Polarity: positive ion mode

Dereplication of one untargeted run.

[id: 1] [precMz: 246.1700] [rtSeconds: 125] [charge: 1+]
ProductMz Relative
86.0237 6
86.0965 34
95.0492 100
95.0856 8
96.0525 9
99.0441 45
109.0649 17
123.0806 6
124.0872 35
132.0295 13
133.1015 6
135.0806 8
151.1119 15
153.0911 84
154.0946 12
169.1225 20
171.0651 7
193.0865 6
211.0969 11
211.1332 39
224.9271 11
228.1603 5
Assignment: The ion is C12H24NO4+.
Peak assignments: 228.1603: C12H22NO3+ (H2O lost); 211.1332: C12H19O3+ (H2O + NH3 lost); 169.1225: C10H17O2+ (C2H7NO2 lost); 153.0911: C9H13O2+ (C3H11NO2 lost); 151.1119: C10H15O+ (C2H9NO3 lost); 135.0806: C9H11O+ (C3H13NO3 lost); 133.1015: C10H13+ (C2H11NO4 lost); 123.0806: C8H11O+ (C4H13NO3 lost); 109.0649: C7H9O+ (C5H15NO3 lost); 99.0441: C5H7O2+ (C7H17NO2 lost); 95.0856: C7H11+ (C5H13NO4 lost); 95.0492: C6H7O+ (C6H17NO3 lost)

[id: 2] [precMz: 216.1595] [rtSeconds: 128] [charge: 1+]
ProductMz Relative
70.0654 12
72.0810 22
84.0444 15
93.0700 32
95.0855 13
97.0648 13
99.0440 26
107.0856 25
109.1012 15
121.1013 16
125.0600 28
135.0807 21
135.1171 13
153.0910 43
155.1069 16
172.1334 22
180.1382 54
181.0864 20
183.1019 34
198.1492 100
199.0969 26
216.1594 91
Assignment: C11H22NO3+; most likely C11H21NO3 as [M+H]+. No structure assigned.
Peak assignments: 216.1594: C11H22NO3+ precursor; 198.1492: C11H20NO2+ (H2O lost); 180.1382: C11H18NO+ (2 H2O lost); 172.1334: C9H18NO2+ (C2H4O lost); 155.1069: C9H15O2+ (C2H7NO lost); 153.0910: C9H13O2+ (C2H9NO lost); 135.1171: C10H15+ (CH7NO3 lost); 135.0807: C9H11O+ (C2H11NO2 lost); 121.1013: C9H13+ (C2H9NO3 lost); 109.1012: C8H13+ (C3H9NO3 lost); 107.0856: C8H11+ (C3H11NO3 lost); 99.0440: C5H7O2+ (C6H15NO lost); 97.0648: C6H9O+ (C5H13NO2 lost); 95.0855: C7H11+ (C4H11NO3 lost); 93.0700: C7H9+ (C4H13NO3 lost); 84.0444: C4H6NO+ (C7H16O2 lost); 72.0810: C4H10N+ (C7H12O3 lost); 70.0654: C4H8N+ (C7H14O3 lost)

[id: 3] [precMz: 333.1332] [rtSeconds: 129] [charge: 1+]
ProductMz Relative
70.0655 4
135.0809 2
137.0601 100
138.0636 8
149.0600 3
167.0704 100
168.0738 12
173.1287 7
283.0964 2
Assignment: The ion is C18H21O6+.
Peak assignments: 167.0704: C9H11O3+ (C9H10O3 lost); 137.0601: C8H9O2+ (C10H12O4 lost)

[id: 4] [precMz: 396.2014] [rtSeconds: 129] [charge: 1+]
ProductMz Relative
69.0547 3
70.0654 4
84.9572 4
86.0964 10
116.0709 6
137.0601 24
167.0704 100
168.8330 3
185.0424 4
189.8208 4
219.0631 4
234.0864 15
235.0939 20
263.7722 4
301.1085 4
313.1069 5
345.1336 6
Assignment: C20H30NO7+; most likely C20H26O7 as [M+NH4]+. No structure assigned.
Peak assignments: 167.0704: C9H11O3+; 137.0601: C8H9O2+
Chance of each structure for C20H26O7 [M+NH4]+: 4,7,9,9'-Tetrahydroxy-3,3'-dimethoxy-8-O-4'-neolignan, COc1cc(C(O)C(CO)Oc2ccc(CCCO)cc2OC)ccc1O: 0.08; CCOC(c1ccc(O)c(OC)c1)C(CO)c1cc(OC)c(O)c(OC)c1: 0.03; COc1cc(C(OC)C(CO)Oc2ccc(C(C)O)cc2OC)ccc1O (in silico): 0.03; other: 0.86

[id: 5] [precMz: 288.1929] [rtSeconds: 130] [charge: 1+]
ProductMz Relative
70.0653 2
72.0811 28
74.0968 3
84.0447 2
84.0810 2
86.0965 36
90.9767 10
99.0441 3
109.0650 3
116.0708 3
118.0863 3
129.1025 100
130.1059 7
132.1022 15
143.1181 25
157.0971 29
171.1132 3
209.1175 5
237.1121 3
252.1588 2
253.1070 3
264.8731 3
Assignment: C13H26N3O4+; most likely C13H25N3O4 as [M+H]+. No structure assigned. Likely class: Carboxylic acids and derivatives.
Peak assignments: 209.1175: C12H17O3+ (CH9N3O lost); 157.0971: C7H13N2O2+ (C6H13NO2 lost); 143.1181: C7H15N2O+ (C6H11NO3 lost); 132.1022: C6H14NO2+ (C7H12N2O2 lost); 129.1025: C6H13N2O+ (C7H13NO3 lost); 86.0965: C5H12N+; 72.0811: C4H10N+
Chance of each structure for C13H25N3O4 [M+H]+: Gly-Val-Leu, CC(C)CC(NC(=O)C(NC(=O)CN)C(C)C)C(=O)O: 0.32; Gly-Val-Ile, CCC(C)C(NC(=O)C(NC(=O)CN)C(C)C)C(=O)O: 0.07; other: 0.61

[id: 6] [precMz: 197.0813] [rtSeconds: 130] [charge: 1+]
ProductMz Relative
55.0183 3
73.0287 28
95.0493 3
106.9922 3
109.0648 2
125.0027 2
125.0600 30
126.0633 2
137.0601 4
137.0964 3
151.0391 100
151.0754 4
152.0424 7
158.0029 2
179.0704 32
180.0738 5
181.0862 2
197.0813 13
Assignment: C10H13O4+; most likely C10H12O4 as [M+H]+. No structure assigned. Likely class: Organooxygen compounds.
Peak assignments: 197.0813: C10H13O4+ precursor; 179.0704: C10H11O3+ (H2O lost); 151.0754: C9H11O2+ (CH2O2 lost); 151.0391: C8H7O3+ (C2H6O lost); 125.0600: C7H9O2+ (C3H4O2 lost); 73.0287: C3H5O2+ (C7H8O2 lost)
Chance of each structure for C10H12O4 [M+H]+: beta-Hydroxypropiovanillone, COc1cc(C(=O)CCO)ccc1O: 0.12; other: 0.88

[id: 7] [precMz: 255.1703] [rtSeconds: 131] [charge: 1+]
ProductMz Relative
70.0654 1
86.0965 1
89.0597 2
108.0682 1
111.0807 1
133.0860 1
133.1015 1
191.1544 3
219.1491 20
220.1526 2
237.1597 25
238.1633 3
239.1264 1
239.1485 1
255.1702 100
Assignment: C13H23N2O3+; most likely C13H22N2O3 as [M+H]+. No structure assigned.
Peak assignments: 255.1702: C13H23N2O3+ precursor; 237.1597: C13H21N2O2+ (H2O lost); 219.1491: C13H19N2O+ (2 H2O lost); 191.1544: C12H19N2+ (CH2O2 + H2O lost)
Chance of each structure for C13H22N2O3 [M+H]+: O=C(O)CCCCCCCCC(O)c1cnc[nH]1 (in silico): 0.11; other: 0.89

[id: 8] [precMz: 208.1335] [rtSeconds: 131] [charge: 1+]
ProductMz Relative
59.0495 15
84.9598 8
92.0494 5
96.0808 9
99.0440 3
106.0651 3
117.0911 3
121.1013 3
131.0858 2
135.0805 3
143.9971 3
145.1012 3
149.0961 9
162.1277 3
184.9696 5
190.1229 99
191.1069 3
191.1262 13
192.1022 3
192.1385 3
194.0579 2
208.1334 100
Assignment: The ion is C12H18NO2+.
Peak assignments: 208.1334: C12H18NO2+ precursor; 190.1229: C12H16NO+ (H2O lost); 149.0961: C10H13O+ (C2H5NO lost); 96.0808: C6H10N+ (C6H8O2 lost); 92.0494: C6H6N+ (C6H12O2 lost); 59.0495: C3H7O+ (C9H11NO lost)

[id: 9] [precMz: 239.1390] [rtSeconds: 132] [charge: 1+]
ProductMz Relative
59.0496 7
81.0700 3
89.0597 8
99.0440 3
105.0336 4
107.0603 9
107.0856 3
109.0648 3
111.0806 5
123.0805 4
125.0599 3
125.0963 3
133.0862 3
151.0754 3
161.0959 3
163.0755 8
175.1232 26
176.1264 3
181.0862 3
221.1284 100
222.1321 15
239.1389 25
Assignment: C12H19N2O3+; most likely C12H18N2O3 as [M+H]+. No structure assigned.
Peak assignments: 239.1389: C12H19N2O3+ precursor; 221.1284: C12H17N2O2+ (H2O lost); 175.1232: C11H15N2+ (CH2O2 + H2O lost); 163.0755: C10H11O2+ (C2H8N2O lost); 123.0805: C8H11O+ (C4H8N2O2 lost); 111.0806: C7H11O+ (C5H8N2O2 lost); 107.0603: C6H7N2+ (C6H12O3 lost); 105.0336: C7H5O+ (C5H14N2O2 lost); 59.0496: C3H7O+ (C9H12N2O2 lost)

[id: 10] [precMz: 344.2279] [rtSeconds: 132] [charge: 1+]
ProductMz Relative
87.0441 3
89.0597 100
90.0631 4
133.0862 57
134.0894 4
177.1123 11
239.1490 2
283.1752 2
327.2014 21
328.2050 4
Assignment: [M+NH4]+ of C14H30O8: heptaethylene glycol, OCCOCCOCCOCCOCCOCCOCCO.
Peak assignments: 327.2014: C14H31O8+ (NH3 lost); 177.1123: C8H17O4+ from *CCOCCOCCOCCO; 133.0862: C6H13O3+ from *CCOCCOCCO; 89.0597: C4H9O2+ from *CCOCCO
Chance of each structure for C14H30O8 [M+NH4]+: heptaethylene glycol, OCCOCCOCCOCCOCCOCCOCCO: 0.96; other: 0.04

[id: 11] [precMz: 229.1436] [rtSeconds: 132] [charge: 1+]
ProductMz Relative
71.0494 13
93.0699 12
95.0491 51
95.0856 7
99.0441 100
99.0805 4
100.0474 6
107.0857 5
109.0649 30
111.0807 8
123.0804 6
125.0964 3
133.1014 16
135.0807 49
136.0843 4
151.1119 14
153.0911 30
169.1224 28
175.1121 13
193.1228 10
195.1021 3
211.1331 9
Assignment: C12H21O4+; most likely C12H20O4 as [M+H]+. No structure assigned.
Peak assignments: 211.1331: C12H19O3+ (H2O lost); 193.1228: C12H17O2+ (2 H2O lost); 175.1121: C12H15O+ (3 H2O lost); 169.1224: C10H17O2+ (C2H4O2 lost); 153.0911: C9H13O2+ (C3H8O2 lost); 151.1119: C10H15O+ (C2H6O3 lost); 135.0807: C9H11O+ (C3H10O3 lost); 133.1014: C10H13+ (C2H8O4 lost); 123.0804: C8H11O+ (C4H10O3 lost); 111.0807: C7H11O+ (C5H10O3 lost); 109.0649: C7H9O+ (C5H12O3 lost); 107.0857: C8H11+ (C4H10O4 lost); 99.0441: C5H7O2+ (C7H14O2 lost); 95.0856: C7H11+ (C5H10O4 lost); 95.0491: C6H7O+ (C6H14O3 lost); 93.0699: C7H9+ (C5H12O4 lost); 71.0494: C4H7O+ (C8H14O3 lost)

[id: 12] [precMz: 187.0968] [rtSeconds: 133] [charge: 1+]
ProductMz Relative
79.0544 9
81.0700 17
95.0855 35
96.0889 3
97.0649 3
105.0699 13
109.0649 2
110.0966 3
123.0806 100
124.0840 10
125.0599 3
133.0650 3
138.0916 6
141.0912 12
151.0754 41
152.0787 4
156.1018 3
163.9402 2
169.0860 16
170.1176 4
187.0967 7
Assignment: C9H15O4+; most likely C9H14O4 as [M+H]+. No structure assigned.
Peak assignments: 187.0967: C9H15O4+ precursor; 169.0860: C9H13O3+ (H2O lost); 151.0754: C9H11O2+ (2 H2O lost); 141.0912: C8H13O2+ (CH2O2 lost); 123.0806: C8H11O+ (CH2O2 + H2O lost); 105.0699: C8H9+ (CH6O4 lost); 95.0855: C7H11+ (C2H4O4 lost); 81.0700: C6H9+ (C3H6O4 lost); 79.0544: C6H7+ (C3H8O4 lost)
